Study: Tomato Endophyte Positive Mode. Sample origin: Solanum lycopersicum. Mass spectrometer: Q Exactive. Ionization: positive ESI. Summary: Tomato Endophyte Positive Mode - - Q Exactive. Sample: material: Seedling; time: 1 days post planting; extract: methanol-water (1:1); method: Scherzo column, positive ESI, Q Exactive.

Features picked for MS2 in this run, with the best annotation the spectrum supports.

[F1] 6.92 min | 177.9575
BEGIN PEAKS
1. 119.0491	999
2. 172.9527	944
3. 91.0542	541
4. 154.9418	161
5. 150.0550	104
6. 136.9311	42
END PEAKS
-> Unassigned.

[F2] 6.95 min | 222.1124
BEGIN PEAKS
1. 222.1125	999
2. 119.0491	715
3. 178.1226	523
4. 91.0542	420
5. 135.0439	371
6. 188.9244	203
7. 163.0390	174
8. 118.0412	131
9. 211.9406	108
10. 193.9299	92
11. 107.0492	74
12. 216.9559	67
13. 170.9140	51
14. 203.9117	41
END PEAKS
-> Composition C12H16NO3+; not identified further.
Annotated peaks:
  91.0542: C7H7+ (loss of C5H9NO3)
  107.0492: C7H7O+ (loss of C5H9NO2)
  118.0412: C8H6O+•
  119.0491: C8H7O+ (loss of C4H9NO2)
  135.0439: C8H7O2+ (loss of C4H9NO)
  163.0390: C9H7O3+ (loss of C3H9N)
  178.1226: C11H16NO+ (loss of CO2)
  222.1125: C12H16NO3+ (precursor)

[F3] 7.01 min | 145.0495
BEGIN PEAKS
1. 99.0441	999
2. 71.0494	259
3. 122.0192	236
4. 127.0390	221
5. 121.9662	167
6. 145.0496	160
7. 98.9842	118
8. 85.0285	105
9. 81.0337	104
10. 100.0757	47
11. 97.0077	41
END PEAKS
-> Composition C6H9O4+; not identified further.
Annotated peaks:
  71.0494: C4H7O+ (loss of C2H2O3)
  81.0337: C5H5O+ (loss of CH2O2 + H2O)
  85.0285: C4H5O2+ (loss of C2H4O2)
  99.0441: C5H7O2+ (loss of CH2O2)
  127.0390: C6H7O3+ (loss of H2O)
  145.0496: C6H9O4+ (precursor)

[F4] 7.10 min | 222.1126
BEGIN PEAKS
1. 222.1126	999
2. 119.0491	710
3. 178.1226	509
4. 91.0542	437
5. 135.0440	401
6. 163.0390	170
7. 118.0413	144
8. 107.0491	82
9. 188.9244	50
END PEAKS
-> Composition C12H16NO3+; not identified further.
Annotated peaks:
  91.0542: C7H7+ (loss of C5H9NO3)
  107.0491: C7H7O+ (loss of C5H9NO2)
  118.0413: C8H6O+•
  119.0491: C8H7O+ (loss of C4H9NO2)
  135.0440: C8H7O2+ (loss of C4H9NO)
  163.0390: C9H7O3+ (loss of C3H9N)
  178.1226: C11H16NO+ (loss of CO2)
  222.1126: C12H16NO3+ (precursor)

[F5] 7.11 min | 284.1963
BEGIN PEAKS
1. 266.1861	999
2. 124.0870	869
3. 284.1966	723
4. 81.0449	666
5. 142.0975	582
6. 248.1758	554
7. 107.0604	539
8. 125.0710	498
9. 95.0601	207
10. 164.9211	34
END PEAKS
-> Likely formula C14H25N3O3 ([M+H]+, ion C14H26N3O3+).
Annotated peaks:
  81.0449: C4H5N2+
  95.0601: C5H7N2+ (loss of C9H19NO3)
  107.0604: C6H7N2+ (loss of C8H19NO3)
  124.0870: C6H10N3+ (loss of C8H16O3)
  125.0710: C6H9N2O+ (loss of C8H17NO2)
  142.0975: C6H12N3O+ (loss of C8H14O2)
  248.1758: C14H22N3O+ (loss of 2 H2O)
  266.1861: C14H24N3O2+ (loss of H2O)
  284.1966: C14H26N3O3+ (precursor)
Candidates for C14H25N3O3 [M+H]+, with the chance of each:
  CCCCCC(O)CC(=O)NC(CO)Cc1cnc[nH]1 (in silico): 7%
  CCC(O)CCCCC(=O)NC(CO)Cc1cnc[nH]1 (in silico): 3%
  O=C(CCCCCCCO)NC(CO)Cc1cnc[nH]1 (in silico): 3%
  none of these: 87%

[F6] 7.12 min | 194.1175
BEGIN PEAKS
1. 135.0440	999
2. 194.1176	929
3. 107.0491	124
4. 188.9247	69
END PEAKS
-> Composition C11H16NO2+; not identified further.
Annotated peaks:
  107.0491: C7H7O+ (loss of C4H9NO)
  135.0440: C8H7O2+ (loss of C3H9N)
  194.1176: C11H16NO2+ (precursor)

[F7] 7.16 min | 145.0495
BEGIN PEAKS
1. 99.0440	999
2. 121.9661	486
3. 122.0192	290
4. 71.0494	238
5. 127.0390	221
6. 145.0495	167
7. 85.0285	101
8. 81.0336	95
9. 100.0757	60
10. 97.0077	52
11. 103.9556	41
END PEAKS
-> Composition C6H9O4+; not identified further.
Annotated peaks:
  71.0494: C4H7O+ (loss of C2H2O3)
  81.0336: C5H5O+ (loss of CH2O2 + H2O)
  85.0285: C4H5O2+ (loss of C2H4O2)
  99.0440: C5H7O2+ (loss of CH2O2)
  127.0390: C6H7O3+ (loss of H2O)
  145.0495: C6H9O4+ (precursor)

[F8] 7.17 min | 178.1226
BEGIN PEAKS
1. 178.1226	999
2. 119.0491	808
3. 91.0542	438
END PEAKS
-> Composition C11H16NO+; not identified further.
Annotated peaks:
  91.0542: C7H7+ (loss of C4H9NO)
  119.0491: C8H7O+ (loss of C3H9N)
  178.1226: C11H16NO+ (precursor)
Candidates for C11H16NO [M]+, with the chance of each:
  [(E)-2-(4-hydroxyphenyl)ethenyl]-trimethylazanium, C[N+](C)(C)C=Cc1ccc(O)cc1: 12%
  trimethyl(phenacyl)azanium, C[N+](C)(C)CC(=O)c1ccccc1: 10%
  trimethyl-(4-methylbenzoyl)azanium, Cc1ccc(C(=O)[N+](C)(C)C)cc1: 6%
  (2-formylphenyl)methyl-trimethylazanium, C[N+](C)(C)Cc1ccccc1C=O: 5%
  none of these: 67%

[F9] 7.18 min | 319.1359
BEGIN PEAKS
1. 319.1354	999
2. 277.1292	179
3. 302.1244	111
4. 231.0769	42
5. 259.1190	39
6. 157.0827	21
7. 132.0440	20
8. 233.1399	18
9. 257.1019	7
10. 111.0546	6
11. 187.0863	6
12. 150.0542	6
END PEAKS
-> Unassigned.

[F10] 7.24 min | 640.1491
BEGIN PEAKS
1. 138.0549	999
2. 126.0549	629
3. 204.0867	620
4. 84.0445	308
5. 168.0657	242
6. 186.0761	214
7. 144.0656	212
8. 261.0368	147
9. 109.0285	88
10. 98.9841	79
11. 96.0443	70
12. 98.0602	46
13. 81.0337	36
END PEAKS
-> Composition C20H35NO20P+; not identified further.
Annotated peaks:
  84.0445: C4H6NO+
  96.0443: C5H6NO+
  98.0602: C5H8NO+
  98.9841: H4O4P+
  109.0285: C6H5O2+
  126.0549: C6H8NO2+
  138.0549: C7H8NO2+
  144.0656: C6H10NO3+
  168.0657: C8H10NO3+
  186.0761: C8H12NO4+
  204.0867: C8H14NO5+
  261.0368: C6H14O9P+

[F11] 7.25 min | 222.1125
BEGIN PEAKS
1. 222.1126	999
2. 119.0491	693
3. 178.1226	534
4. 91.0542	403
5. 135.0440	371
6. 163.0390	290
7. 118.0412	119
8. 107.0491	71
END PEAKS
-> Composition C12H16NO3+; not identified further.
Annotated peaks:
  91.0542: C7H7+ (loss of C5H9NO3)
  107.0491: C7H7O+ (loss of C5H9NO2)
  118.0412: C8H6O+•
  119.0491: C8H7O+ (loss of C4H9NO2)
  135.0440: C8H7O2+ (loss of C4H9NO)
  163.0390: C9H7O3+ (loss of C3H9N)
  178.1226: C11H16NO+ (loss of CO2)
  222.1126: C12H16NO3+ (precursor)

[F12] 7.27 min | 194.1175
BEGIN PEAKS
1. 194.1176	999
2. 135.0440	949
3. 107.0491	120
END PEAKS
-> Composition C11H16NO2+; not identified further.
Annotated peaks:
  107.0491: C7H7O+ (loss of C4H9NO)
  135.0440: C8H7O2+ (loss of C3H9N)
  194.1176: C11H16NO2+ (precursor)

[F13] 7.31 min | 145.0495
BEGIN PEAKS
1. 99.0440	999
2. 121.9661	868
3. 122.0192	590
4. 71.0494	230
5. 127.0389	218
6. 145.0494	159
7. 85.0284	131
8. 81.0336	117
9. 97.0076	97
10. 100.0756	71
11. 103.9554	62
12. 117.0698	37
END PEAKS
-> Composition C6H9O4+; not identified further.
Annotated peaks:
  71.0494: C4H7O+ (loss of C2H2O3)
  81.0336: C5H5O+ (loss of CH2O2 + H2O)
  85.0284: C4H5O2+ (loss of C2H4O2)
  99.0440: C5H7O2+ (loss of CH2O2)
  127.0389: C6H7O3+ (loss of H2O)
  145.0494: C6H9O4+ (precursor)

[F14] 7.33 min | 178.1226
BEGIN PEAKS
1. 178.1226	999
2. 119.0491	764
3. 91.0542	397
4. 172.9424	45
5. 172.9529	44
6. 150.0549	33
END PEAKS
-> Composition C11H16NO+; not identified further.
Annotated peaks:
  91.0542: C7H7+ (loss of C4H9NO)
  119.0491: C8H7O+ (loss of C3H9N)
  178.1226: C11H16NO+ (precursor)
Candidates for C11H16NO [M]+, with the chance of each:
  [(E)-2-(4-hydroxyphenyl)ethenyl]-trimethylazanium, C[N+](C)(C)C=Cc1ccc(O)cc1: 12%
  trimethyl(phenacyl)azanium, C[N+](C)(C)CC(=O)c1ccccc1: 10%
  trimethyl-(4-methylbenzoyl)azanium, Cc1ccc(C(=O)[N+](C)(C)C)cc1: 6%
  (2-formylphenyl)methyl-trimethylazanium, C[N+](C)(C)Cc1ccccc1C=O: 5%
  none of these: 67%

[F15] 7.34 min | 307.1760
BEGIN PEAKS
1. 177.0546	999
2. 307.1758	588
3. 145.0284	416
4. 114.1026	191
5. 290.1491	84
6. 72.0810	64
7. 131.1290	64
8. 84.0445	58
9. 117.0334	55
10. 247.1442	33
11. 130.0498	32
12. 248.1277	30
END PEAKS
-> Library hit: Feruloyl agmatine; C15H22N4O3; [M+H]+; COc1cc(C=CC(=O)NCCCCN=C(N)N)ccc1O. Regioisomers cannot be ruled out by MS2.
Annotated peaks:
  72.0810: C4H10N+
  114.1026: C5H12N3+ (piece *CCCCN=C(N)N)
  131.1290: C5H15N4+ (piece *NCCCCN=C(N)N)
  145.0284: C9H5O2+ (loss of C6H18N4O)
  177.0546: C10H9O3+ feruloyl acylium
  307.1758: C15H23N4O3+ (precursor)

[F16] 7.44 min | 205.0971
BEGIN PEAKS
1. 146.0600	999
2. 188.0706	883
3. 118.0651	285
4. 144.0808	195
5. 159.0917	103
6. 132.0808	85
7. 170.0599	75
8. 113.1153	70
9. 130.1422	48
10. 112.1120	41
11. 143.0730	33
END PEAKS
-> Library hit: Tryptophan; C11H12N2O2; [M+H]+; OC(=O)C(N)Cc1c[nH]c2ccccc12. Ambiguous: O=C(O)CNCc1c[nH]c2ccccc12 fits too.
Annotated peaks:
  118.0651: C8H8N+ (loss of C3H5NO2)
  132.0808: C9H10N+ (loss of C2H3NO2)
  144.0808: C10H10N+ (loss of CH3NO2)
  146.0600: C9H8NO+ (loss of C2H5NO)
  159.0917: C10H11N2+ (loss of CH2O2)
  170.0599: C11H8NO+ (loss of H2O + NH3)
  188.0706: C11H10NO2+ (loss of NH3)

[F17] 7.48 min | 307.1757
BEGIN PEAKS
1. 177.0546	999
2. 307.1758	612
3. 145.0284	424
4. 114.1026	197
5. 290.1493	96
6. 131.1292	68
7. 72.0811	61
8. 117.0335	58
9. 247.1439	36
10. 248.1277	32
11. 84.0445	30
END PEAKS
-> [M+H]+, C15H22N4O3, COc1cc(C=CC(=O)NCCCCN=C(N)N)ccc1O, Feruloyl agmatine [level 2].
Annotated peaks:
  72.0811: C4H10N+
  114.1026: C5H12N3+ (piece *CCCCN=C(N)N)
  131.1292: C5H15N4+ (piece *NCCCCN=C(N)N)
  145.0284: C9H5O2+ (loss of C6H18N4O)
  177.0546: C10H9O3+ feruloyl acylium
  307.1758: C15H23N4O3+ (precursor)

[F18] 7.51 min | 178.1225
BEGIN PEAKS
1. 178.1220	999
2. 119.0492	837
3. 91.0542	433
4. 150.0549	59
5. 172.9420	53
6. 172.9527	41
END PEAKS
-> Composition C11H16NO+; not identified further.
Annotated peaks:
  91.0542: C7H7+ (loss of C4H9NO)
  119.0492: C8H7O+ (loss of C3H9N)
  178.1220: C11H16NO+ (precursor)
Candidates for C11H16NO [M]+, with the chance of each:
  [(E)-2-(4-hydroxyphenyl)ethenyl]-trimethylazanium, C[N+](C)(C)C=Cc1ccc(O)cc1: 12%
  trimethyl(phenacyl)azanium, C[N+](C)(C)CC(=O)c1ccccc1: 10%
  trimethyl-(4-methylbenzoyl)azanium, Cc1ccc(C(=O)[N+](C)(C)C)cc1: 6%
  (2-formylphenyl)methyl-trimethylazanium, C[N+](C)(C)Cc1ccccc1C=O: 5%
  none of these: 67%

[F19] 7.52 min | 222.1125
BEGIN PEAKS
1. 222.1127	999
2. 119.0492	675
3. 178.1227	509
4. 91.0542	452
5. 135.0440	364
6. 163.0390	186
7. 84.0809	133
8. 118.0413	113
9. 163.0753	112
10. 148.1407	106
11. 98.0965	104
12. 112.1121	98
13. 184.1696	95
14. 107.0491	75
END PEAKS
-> Composition C12H16NO3+; not identified further.
Annotated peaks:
  84.0809: C5H10N+ (loss of C7H6O3)
  91.0542: C7H7+ (loss of C5H9NO3)
  98.0965: C6H12N+ (loss of C6H4O3)
  107.0491: C7H7O+ (loss of C5H9NO2)
  118.0413: C8H6O+•
  119.0492: C8H7O+ (loss of C4H9NO2)
  135.0440: C8H7O2+ (loss of C4H9NO)
  163.0390: C9H7O3+ (loss of C3H9N)
  163.0753: C10H11O2+ (loss of C2H5NO)
  178.1227: C11H16NO+ (loss of CO2)
  222.1127: C12H16NO3+ (precursor)

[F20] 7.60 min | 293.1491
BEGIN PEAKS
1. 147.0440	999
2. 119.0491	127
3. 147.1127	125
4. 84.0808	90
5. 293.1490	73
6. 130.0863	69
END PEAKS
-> Likely formula C15H20N2O4 ([M+H]+, ion C15H21N2O4+).
Annotated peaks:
  84.0808: C5H10N+
  119.0491: C8H7O+ (loss of C7H14N2O3)
  130.0863: C6H12NO2+ (loss of C9H9NO2)
  147.0440: C9H7O2+ (loss of C6H14N2O2)
  147.1127: C6H15N2O2+ (loss of C9H6O2)
  293.1490: C15H21N2O4+ (precursor)
Candidates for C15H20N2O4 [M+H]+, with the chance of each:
  NC(CCCCNC(=O)C=Cc1ccc(O)cc1)C(=O)O (in silico): 25%
  none of these: 75%

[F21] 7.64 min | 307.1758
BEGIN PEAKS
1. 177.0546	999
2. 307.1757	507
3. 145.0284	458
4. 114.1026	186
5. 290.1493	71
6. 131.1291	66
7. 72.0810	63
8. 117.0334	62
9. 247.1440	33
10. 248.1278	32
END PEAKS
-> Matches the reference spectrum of Feruloyl agmatine. Formula C15H22N4O3, ion [M+H]+, structure COc1cc(C=CC(=O)NCCCCN=C(N)N)ccc1O. A positional isomer or stereoisomer could give the same spectrum.
Annotated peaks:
  72.0810: C4H10N+
  114.1026: C5H12N3+ (piece *CCCCN=C(N)N)
  131.1291: C5H15N4+ (piece *NCCCCN=C(N)N)
  145.0284: C9H5O2+ (loss of C6H18N4O)
  177.0546: C10H9O3+ feruloyl acylium
  307.1757: C15H23N4O3+ (precursor)

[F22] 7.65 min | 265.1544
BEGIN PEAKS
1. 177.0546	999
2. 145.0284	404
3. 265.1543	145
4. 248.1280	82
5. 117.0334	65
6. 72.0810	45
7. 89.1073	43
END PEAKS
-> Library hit: Feruloylputrescine; C14H20N2O3; [M+H]+; COc1cc(C=CC(=O)NCCCCN)ccc1O.
Annotated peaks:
  72.0810: C4H10N+ (piece *CCCCN)
  89.1073: C4H13N2+ (piece *NCCCCN)
  117.0334: C8H5O+ (loss of C6H16N2O2)
  145.0284: C9H5O2+ (loss of C5H16N2O)
  177.0546: C10H9O3+ feruloyl acylium
  248.1280: C14H18NO3+ (loss of NH3)
  265.1543: C14H21N2O3+ (precursor)

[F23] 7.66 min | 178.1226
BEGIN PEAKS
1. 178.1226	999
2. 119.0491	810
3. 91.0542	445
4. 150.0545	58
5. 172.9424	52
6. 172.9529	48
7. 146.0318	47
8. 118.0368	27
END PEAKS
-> Composition C11H16NO+; not identified further.
Annotated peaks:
  91.0542: C7H7+ (loss of C4H9NO)
  119.0491: C8H7O+ (loss of C3H9N)
  178.1226: C11H16NO+ (precursor)
Candidates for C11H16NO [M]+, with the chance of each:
  [(E)-2-(4-hydroxyphenyl)ethenyl]-trimethylazanium, C[N+](C)(C)C=Cc1ccc(O)cc1: 12%
  trimethyl(phenacyl)azanium, C[N+](C)(C)CC(=O)c1ccccc1: 10%
  trimethyl-(4-methylbenzoyl)azanium, Cc1ccc(C(=O)[N+](C)(C)C)cc1: 6%
  (2-formylphenyl)methyl-trimethylazanium, C[N+](C)(C)Cc1ccccc1C=O: 5%
  none of these: 67%

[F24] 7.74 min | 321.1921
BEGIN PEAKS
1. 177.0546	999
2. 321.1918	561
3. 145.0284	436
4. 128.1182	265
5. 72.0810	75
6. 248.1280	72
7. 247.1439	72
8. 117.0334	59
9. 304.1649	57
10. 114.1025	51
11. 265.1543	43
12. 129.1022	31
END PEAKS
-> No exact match. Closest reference: Feruloyl agmatine, COc1cc(C=CC(=O)NCCCCN=C(N)N)ccc1O ([M+H]+ 307.1765), shifted by +14.0157 (+CH2). Likely C16H24N4O3, observed as [M+H]+. The scaffold is a hypothesis.
Annotated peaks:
  114.1025: C5H12N3+
  117.0334: C8H5O+
  128.1182: C6H14N3+ (loss of C10H11NO3)
  129.1022: C6H13N2O+ (loss of C10H12N2O2)
  145.0284: C9H5O2+ (loss of C7H20N4O)
  177.0546: C10H9O3+ (loss of C6H16N4)
  247.1439: C14H19N2O2+ (loss of C2H6N2O)
  248.1280: C14H18NO3+ (loss of C2H7N3)
  304.1649: C16H22N3O3+ (loss of NH3)
  321.1918: C16H25N4O3+ (precursor)

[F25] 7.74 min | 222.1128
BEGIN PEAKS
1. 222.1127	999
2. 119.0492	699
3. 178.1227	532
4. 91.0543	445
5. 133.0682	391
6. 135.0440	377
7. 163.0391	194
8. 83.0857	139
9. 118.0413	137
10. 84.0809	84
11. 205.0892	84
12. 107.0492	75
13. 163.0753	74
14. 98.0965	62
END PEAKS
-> Composition C12H16NO3+; not identified further.
Annotated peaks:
  83.0857: C6H11+ (loss of C6H5NO3)
  84.0809: C5H10N+ (loss of C7H6O3)
  91.0543: C7H7+ (loss of C5H9NO3)
  98.0965: C6H12N+ (loss of C6H4O3)
  107.0492: C7H7O+ (loss of C5H9NO2)
  118.0413: C8H6O+•
  119.0492: C8H7O+ (loss of C4H9NO2)
  135.0440: C8H7O2+ (loss of C4H9NO)
  163.0391: C9H7O3+ (loss of C3H9N)
  163.0753: C10H11O2+ (loss of C2H5NO)
  178.1227: C11H16NO+ (loss of CO2)
  222.1127: C12H16NO3+ (precursor)

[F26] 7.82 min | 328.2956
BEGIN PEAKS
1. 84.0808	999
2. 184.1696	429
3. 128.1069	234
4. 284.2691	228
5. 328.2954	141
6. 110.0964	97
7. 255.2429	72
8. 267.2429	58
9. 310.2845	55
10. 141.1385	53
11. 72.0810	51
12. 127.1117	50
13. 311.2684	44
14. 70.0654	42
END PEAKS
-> Composition C18H38N3O2+; not identified further.
Annotated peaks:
  70.0654: C4H8N+
  72.0810: C4H10N+
  84.0808: C5H10N+
  110.0964: C7H12N+
  127.1117: C8H15O+
  128.1069: C7H14NO+
  141.1385: C8H17N2+ (loss of C10H21NO2)
  184.1696: C11H22NO+ (loss of C7H16N2O)
  255.2429: C15H31N2O+ (loss of C3H7NO)
  267.2429: C16H31N2O+ (loss of C2H7NO)
  284.2691: C16H34N3O+ (loss of C2H4O)
  310.2845: C18H36N3O+ (loss of H2O)
  311.2684: C18H35N2O2+ (loss of NH3)
  328.2954: C18H38N3O2+ (precursor)

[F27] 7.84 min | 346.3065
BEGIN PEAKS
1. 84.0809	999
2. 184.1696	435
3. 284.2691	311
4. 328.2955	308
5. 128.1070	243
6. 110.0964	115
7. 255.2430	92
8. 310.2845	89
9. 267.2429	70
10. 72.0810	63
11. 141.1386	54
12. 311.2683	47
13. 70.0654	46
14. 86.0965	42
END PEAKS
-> Likely formula C18H39N3O3 ([M+H]+, ion C18H40N3O3+).
Annotated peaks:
  70.0654: C4H8N+
  72.0810: C4H10N+
  84.0809: C5H10N+
  86.0965: C5H12N+
  110.0964: C7H12N+
  128.1070: C7H14NO+
  141.1386: C8H17N2+
  184.1696: C11H22NO+ (loss of C7H18N2O2)
  255.2430: C15H31N2O+ (loss of C3H9NO2)
  267.2429: C16H31N2O+ (loss of C2H9NO2)
  284.2691: C16H34N3O+ (loss of C2H6O2)
  310.2845: C18H36N3O+ (loss of 2 H2O)
  311.2683: C18H35N2O2+ (loss of H2O + NH3)
  328.2955: C18H38N3O2+ (loss of H2O)

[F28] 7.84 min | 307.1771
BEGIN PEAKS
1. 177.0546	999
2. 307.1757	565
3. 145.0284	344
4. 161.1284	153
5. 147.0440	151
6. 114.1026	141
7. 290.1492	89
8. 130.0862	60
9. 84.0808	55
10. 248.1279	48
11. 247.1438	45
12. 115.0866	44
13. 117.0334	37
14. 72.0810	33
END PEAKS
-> Formula C15H22N4O3, ion [M+H]+. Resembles Feruloyl agmatine (C(CCCN=C(N)N)NC(=O)C=Cc1ccc(O)c(OC)c1) but not peak for peak; possibly an isomer.
Annotated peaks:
  72.0810: C4H10N+
  114.1026: C5H12N3+ (loss of C10H11NO3)
  145.0284: C9H5O2+ (loss of C6H18N4O)
  177.0546: C10H9O3+ (loss of C5H14N4)
  307.1757: C15H23N4O3+ (precursor)

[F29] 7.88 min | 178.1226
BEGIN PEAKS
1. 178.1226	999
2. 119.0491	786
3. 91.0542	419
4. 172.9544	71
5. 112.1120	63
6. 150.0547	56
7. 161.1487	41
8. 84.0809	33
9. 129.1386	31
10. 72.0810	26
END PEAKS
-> Composition C11H16NO+; not identified further.
Annotated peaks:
  84.0809: C5H10N+ (loss of C6H6O)
  91.0542: C7H7+ (loss of C4H9NO)
  112.1120: C7H14N+ (loss of C4H2O)
  119.0491: C8H7O+ (loss of C3H9N)
  178.1226: C11H16NO+ (precursor)
Candidates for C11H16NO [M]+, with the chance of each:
  [(E)-2-(4-hydroxyphenyl)ethenyl]-trimethylazanium, C[N+](C)(C)C=Cc1ccc(O)cc1: 12%
  trimethyl(phenacyl)azanium, C[N+](C)(C)CC(=O)c1ccccc1: 10%
  trimethyl-(4-methylbenzoyl)azanium, Cc1ccc(C(=O)[N+](C)(C)C)cc1: 6%
  (2-formylphenyl)methyl-trimethylazanium, C[N+](C)(C)Cc1ccccc1C=O: 5%
  none of these: 67%

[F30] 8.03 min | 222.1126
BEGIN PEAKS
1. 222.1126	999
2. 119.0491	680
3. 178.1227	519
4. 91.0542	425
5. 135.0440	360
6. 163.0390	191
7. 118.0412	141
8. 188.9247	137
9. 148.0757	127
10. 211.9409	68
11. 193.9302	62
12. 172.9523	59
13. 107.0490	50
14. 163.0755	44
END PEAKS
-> Composition C12H16NO3+; not identified further.
Annotated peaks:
  91.0542: C7H7+ (loss of C5H9NO3)
  107.0490: C7H7O+ (loss of C5H9NO2)
  118.0412: C8H6O+•
  119.0491: C8H7O+ (loss of C4H9NO2)
  135.0440: C8H7O2+ (loss of C4H9NO)
  148.0757: C9H10NO+ (loss of C3H6O2)
  163.0390: C9H7O3+ (loss of C3H9N)
  163.0755: C10H11O2+ (loss of C2H5NO)
  178.1227: C11H16NO+ (loss of CO2)
  222.1126: C12H16NO3+ (precursor)

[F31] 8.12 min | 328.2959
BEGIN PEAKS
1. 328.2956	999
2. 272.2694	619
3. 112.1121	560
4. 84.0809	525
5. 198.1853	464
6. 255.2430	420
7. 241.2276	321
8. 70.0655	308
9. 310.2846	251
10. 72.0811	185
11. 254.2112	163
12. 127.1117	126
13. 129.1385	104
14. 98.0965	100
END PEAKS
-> Best ion formula, uncertain: C18H38N3O2+.
Annotated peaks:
  70.0655: C4H8N+
  72.0811: C4H10N+
  84.0809: C5H10N+
  98.0965: C6H12N+
  112.1121: C7H14N+
  127.1117: C8H15O+
  129.1385: C7H17N2+ (loss of C11H21NO2)
  198.1853: C12H24NO+ (loss of C6H14N2O)
  241.2276: C14H29N2O+ (loss of C4H9NO)
  254.2112: C15H28NO2+ (loss of C3H10N2)
  255.2430: C15H31N2O+ (loss of C3H7NO)
  272.2694: C15H34N3O+ (loss of C3H4O)
  310.2846: C18H36N3O+ (loss of H2O)
  328.2956: C18H38N3O2+ (precursor)

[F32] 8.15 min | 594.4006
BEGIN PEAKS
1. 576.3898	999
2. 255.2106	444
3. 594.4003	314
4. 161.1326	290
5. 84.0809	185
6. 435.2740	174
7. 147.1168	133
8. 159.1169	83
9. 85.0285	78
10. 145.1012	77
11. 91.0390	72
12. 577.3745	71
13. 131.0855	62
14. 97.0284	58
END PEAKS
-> Likely formula C33H55NO8 ([M+H]+, ion C33H56NO8+).
Annotated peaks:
  84.0809: C5H10N+
  85.0285: C4H5O2+
  91.0390: C3H7O3+
  97.0284: C5H5O2+
  131.0855: C10H11+
  145.1012: C11H13+
  147.1168: C11H15+
  159.1169: C12H15+
  161.1326: C12H17+
  255.2106: C19H27+
  435.2740: C25H39O6+ (loss of C8H17NO2)
  576.3898: C33H54NO7+ (loss of H2O)
  577.3745: C33H53O8+ (loss of NH3)
  594.4003: C33H56NO8+ (precursor)
Candidates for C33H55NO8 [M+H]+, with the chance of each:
  CC1CNC2(OC3CC4C5CCC6CC(OC7OC(CO)C(O)C(O)C7O)CCC6(C)C5CCC4(C)C3C2C)C(O)C1 (in silico): 12%
  none of these: 88%

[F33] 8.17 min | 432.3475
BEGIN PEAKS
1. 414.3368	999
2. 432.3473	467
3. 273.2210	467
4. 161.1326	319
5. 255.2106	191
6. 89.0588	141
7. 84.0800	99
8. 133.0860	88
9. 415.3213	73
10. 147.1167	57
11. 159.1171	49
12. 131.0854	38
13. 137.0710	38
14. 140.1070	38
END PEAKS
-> Likely formula C27H45NO3 ([M+H]+, ion C27H46NO3+). Class: Steroids and steroid derivatives.
Annotated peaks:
  84.0800: C5H10N+
  147.1167: C11H15+
  159.1171: C12H15+
  161.1326: C12H17+
  255.2106: C19H27+ (loss of C8H19NO3)
  273.2210: C19H29O+ (loss of C8H17NO2)
  414.3368: C27H44NO2+ (loss of H2O)
  415.3213: C27H43O3+ (loss of NH3)
  432.3473: C27H46NO3+ (precursor)
Candidates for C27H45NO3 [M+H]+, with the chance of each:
  CC1CNC2(OC3CC4C5CCC6CC(O)CCC6(C)C5CCC4(C)C3C2C)C(O)C1: 10%
  none of these: 90%
